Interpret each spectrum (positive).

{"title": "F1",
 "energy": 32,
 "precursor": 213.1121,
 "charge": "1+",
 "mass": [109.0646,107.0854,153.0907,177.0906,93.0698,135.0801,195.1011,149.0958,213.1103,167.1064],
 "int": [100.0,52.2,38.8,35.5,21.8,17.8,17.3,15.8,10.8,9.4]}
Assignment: Composition C11H17O4+; not identified further. RT 1.5 min.
Peaks:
m/z 93.0698 C7H9+
m/z 107.0854 C8H11+
m/z 109.0646 C7H9O+
m/z 135.0801 C9H11O+ (loss of C2H6O3)
m/z 149.0958 C10H13O+ (loss of CH2O2 + H2O)
m/z 153.0907 C9H13O2+ (loss of C2H4O2)
m/z 167.1064 C10H15O2+ (loss of CH2O2)
m/z 177.0906 C11H13O2+ (loss of 2 H2O)
m/z 195.1011 C11H15O3+ (loss of H2O)
m/z 213.1103 C11H17O4+ (precursor)

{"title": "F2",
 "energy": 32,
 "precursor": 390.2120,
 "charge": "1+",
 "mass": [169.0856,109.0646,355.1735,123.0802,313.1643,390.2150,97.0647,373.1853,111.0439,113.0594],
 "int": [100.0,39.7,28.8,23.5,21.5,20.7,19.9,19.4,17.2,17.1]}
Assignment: C18H32NO8+; most likely C18H28O8 as [M+NH4]+. No structure assigned. RT 1.5 min.
Peaks:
m/z 97.0647 C6H9O+
m/z 109.0646 C7H9O+
m/z 111.0439 C6H7O2+
m/z 113.0594 C6H9O2+
m/z 169.0856 C9H13O3+
m/z 313.1643 C16H25O6+ (loss of C2H7NO2)
m/z 355.1735 C18H27O7+ (loss of H2O + NH3)
m/z 373.1853 C18H29O8+ (loss of NH3)
m/z 390.2150 C18H32NO8+ (precursor)

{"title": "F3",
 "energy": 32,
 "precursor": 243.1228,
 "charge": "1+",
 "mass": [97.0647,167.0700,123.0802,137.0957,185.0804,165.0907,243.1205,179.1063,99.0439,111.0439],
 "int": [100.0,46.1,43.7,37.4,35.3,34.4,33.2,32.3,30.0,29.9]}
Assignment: Composition C12H19O5+; not identified further. RT 1.5 min.
Peaks:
m/z 97.0647 C6H9O+
m/z 99.0439 C5H7O2+
m/z 111.0439 C6H7O2+
m/z 137.0957 C9H13O+
m/z 165.0907 C10H13O2+ (loss of C2H6O3)
m/z 167.0700 C9H11O3+ (loss of C3H8O2)
m/z 179.1063 C11H15O2+ (loss of CH2O2 + H2O)
m/z 185.0804 C9H13O4+ (loss of C3H6O)
m/z 243.1205 C12H19O5+ (precursor)

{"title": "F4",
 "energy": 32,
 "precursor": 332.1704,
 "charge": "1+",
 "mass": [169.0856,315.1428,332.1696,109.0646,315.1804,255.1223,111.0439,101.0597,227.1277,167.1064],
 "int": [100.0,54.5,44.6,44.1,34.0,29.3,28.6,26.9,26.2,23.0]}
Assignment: C15H26NO7+; most likely C15H22O7 as [M+NH4]+. No structure assigned. RT 1.5 min.
Peaks:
m/z 101.0597 C5H9O2+
m/z 109.0646 C7H9O+
m/z 111.0439 C6H7O2+
m/z 167.1064 C10H15O2+
m/z 169.0856 C9H13O3+
m/z 227.1277 C12H19O4+
m/z 255.1223 C13H19O5+ (loss of C2H7NO2)
m/z 315.1428 C15H23O7+ (loss of NH3)
m/z 332.1696 C15H26NO7+ (precursor)

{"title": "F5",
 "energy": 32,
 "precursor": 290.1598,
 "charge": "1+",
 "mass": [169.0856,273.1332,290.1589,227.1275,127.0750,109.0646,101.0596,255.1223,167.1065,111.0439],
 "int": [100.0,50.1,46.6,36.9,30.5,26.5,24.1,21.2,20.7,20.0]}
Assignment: Composition C13H24NO6+; not identified further. RT 1.5 min.
Peaks:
m/z 101.0596 C5H9O2+
m/z 109.0646 C7H9O+
m/z 111.0439 C6H7O2+
m/z 127.0750 C7H11O2+
m/z 167.1065 C10H15O2+
m/z 169.0856 C9H13O3+
m/z 227.1275 C12H19O4+ (loss of CH5NO2)
m/z 255.1223 C13H19O5+ (loss of H2O + NH3)
m/z 273.1332 C13H21O6+ (loss of NH3)
m/z 290.1589 C13H24NO6+ (precursor)

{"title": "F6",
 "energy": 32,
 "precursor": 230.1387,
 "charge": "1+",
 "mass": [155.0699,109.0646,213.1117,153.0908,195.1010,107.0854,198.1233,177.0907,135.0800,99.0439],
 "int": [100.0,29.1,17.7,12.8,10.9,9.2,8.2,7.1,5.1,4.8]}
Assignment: C11H20NO4+; most likely C11H16O4 as [M+NH4]+. No structure assigned. RT 1.5 min.
Peaks:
m/z 99.0439 C5H7O2+
m/z 107.0854 C8H11+
m/z 109.0646 C7H9O+
m/z 135.0800 C9H11O+ (loss of C2H9NO3)
m/z 153.0908 C9H13O2+ (loss of C2H7NO2)
m/z 155.0699 C8H11O3+ (loss of C3H9NO)
m/z 177.0907 C11H13O2+ (loss of 2 H2O + NH3)
m/z 195.1010 C11H15O3+ (loss of H2O + NH3)
m/z 213.1117 C11H17O4+ (loss of NH3)

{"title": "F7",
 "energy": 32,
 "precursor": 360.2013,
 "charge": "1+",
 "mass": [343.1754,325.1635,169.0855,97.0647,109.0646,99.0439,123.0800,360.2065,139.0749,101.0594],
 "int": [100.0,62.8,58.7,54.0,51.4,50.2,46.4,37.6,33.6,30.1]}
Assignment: C17H30NO7+; most likely C17H26O7 as [M+NH4]+. No structure assigned. RT 1.5 min.
Peaks:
m/z 97.0647 C6H9O+
m/z 99.0439 C5H7O2+
m/z 101.0594 C5H9O2+
m/z 109.0646 C7H9O+
m/z 139.0749 C8H11O2+
m/z 169.0855 C9H13O3+
m/z 325.1635 C17H25O6+ (loss of H2O + NH3)
m/z 343.1754 C17H27O7+ (loss of NH3)

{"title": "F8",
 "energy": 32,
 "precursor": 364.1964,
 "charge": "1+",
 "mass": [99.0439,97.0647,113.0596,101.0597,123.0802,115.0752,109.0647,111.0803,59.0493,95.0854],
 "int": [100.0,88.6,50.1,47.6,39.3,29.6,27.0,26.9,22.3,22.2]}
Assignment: C16H30NO8+; most likely C16H26O8 as [M+NH4]+. No structure assigned. RT 1.5 min.
Peaks:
m/z 59.0493 C3H7O+
m/z 95.0854 C7H11+
m/z 97.0647 C6H9O+
m/z 99.0439 C5H7O2+
m/z 101.0597 C5H9O2+
m/z 109.0647 C7H9O+
m/z 111.0803 C7H11O+
m/z 113.0596 C6H9O2+
m/z 115.0752 C6H11O2+

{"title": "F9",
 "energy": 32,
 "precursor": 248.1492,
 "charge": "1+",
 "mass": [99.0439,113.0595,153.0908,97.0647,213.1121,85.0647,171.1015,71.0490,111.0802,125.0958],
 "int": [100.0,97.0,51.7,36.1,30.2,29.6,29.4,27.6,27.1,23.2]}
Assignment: C11H22NO5+; most likely C11H18O5 as [M+NH4]+. No structure assigned. RT 1.5 min.
Peaks:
m/z 71.0490 C4H7O+
m/z 85.0647 C5H9O+
m/z 97.0647 C6H9O+
m/z 99.0439 C5H7O2+
m/z 111.0802 C7H11O+
m/z 113.0595 C6H9O2+
m/z 125.0958 C8H13O+
m/z 153.0908 C9H13O2+ (loss of C2H9NO3)
m/z 171.1015 C9H15O3+ (loss of C2H7NO2)
m/z 213.1121 C11H17O4+ (loss of H2O + NH3)

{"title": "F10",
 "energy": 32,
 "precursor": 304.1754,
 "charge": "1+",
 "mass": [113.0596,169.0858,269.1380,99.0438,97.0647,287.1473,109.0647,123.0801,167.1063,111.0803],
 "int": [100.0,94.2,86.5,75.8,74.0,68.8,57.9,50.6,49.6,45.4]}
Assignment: Composition C14H26NO6+; not identified further. RT 1.5 min.
Peaks:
m/z 97.0647 C6H9O+
m/z 99.0438 C5H7O2+
m/z 109.0647 C7H9O+
m/z 111.0803 C7H11O+
m/z 113.0596 C6H9O2+
m/z 167.1063 C10H15O2+
m/z 169.0858 C9H13O3+
m/z 269.1380 C14H21O5+ (loss of H2O + NH3)
m/z 287.1473 C14H23O6+ (loss of NH3)

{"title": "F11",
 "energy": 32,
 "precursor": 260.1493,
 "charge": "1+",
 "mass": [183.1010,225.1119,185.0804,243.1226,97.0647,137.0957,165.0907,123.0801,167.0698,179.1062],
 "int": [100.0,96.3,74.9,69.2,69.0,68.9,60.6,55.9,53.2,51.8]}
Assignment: Composition C12H22NO5+; not identified further. RT 1.5 min.
Peaks:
m/z 97.0647 C6H9O+
m/z 137.0957 C9H13O+
m/z 165.0907 C10H13O2+ (loss of C2H9NO3)
m/z 167.0698 C9H11O3+ (loss of C3H11NO2)
m/z 179.1062 C11H15O2+ (loss of CH7NO3)
m/z 183.1010 C10H15O3+ (loss of C2H7NO2)
m/z 185.0804 C9H13O4+ (loss of C3H9NO)
m/z 225.1119 C12H17O4+ (loss of H2O + NH3)
m/z 243.1226 C12H19O5+ (loss of NH3)

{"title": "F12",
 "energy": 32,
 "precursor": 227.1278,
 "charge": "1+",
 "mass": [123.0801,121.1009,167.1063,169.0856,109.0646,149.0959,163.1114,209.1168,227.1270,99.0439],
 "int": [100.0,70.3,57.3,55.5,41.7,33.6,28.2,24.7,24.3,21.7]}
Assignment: Composition C12H19O4+; not identified further. RT 1.5 min.
Peaks:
m/z 99.0439 C5H7O2+
m/z 109.0646 C7H9O+
m/z 149.0959 C10H13O+ (loss of C2H6O3)
m/z 163.1114 C11H15O+ (loss of CH2O2 + H2O)
m/z 167.1063 C10H15O2+ (loss of C2H4O2)
m/z 169.0856 C9H13O3+ (loss of C3H6O)
m/z 209.1168 C12H17O3+ (loss of H2O)
m/z 227.1270 C12H19O4+ (precursor)

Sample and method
Organism: Mus musculus
Instrument: Thermo Q Exactive HF hybrid Orbitrap
Medium: standard chow diet
Material: liver
Title: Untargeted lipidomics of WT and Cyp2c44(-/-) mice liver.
